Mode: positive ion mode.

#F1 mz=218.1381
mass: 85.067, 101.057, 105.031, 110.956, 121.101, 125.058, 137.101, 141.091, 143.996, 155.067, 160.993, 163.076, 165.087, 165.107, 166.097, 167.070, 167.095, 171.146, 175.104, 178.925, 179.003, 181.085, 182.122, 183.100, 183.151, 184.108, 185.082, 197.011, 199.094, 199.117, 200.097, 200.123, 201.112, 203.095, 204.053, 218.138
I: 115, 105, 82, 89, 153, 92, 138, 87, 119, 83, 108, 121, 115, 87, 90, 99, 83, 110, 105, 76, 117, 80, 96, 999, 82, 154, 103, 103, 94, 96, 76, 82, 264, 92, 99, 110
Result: Composition C10H20NO4+; not identified further. It comes off at 69 s.
Peak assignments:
  121.101: C9H13+
  141.091: C8H13O2+
  183.100: C10H15O3+
  201.112: C10H17O4+
  218.138: C10H20NO4+ (precursor)

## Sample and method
Source: Homo sapiens
MS platform: maXis
Preparation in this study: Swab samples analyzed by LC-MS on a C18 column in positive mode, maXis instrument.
Material: skin swab, nose
Method: C18 column, positive mode, maXis
Project: Surferbiome London
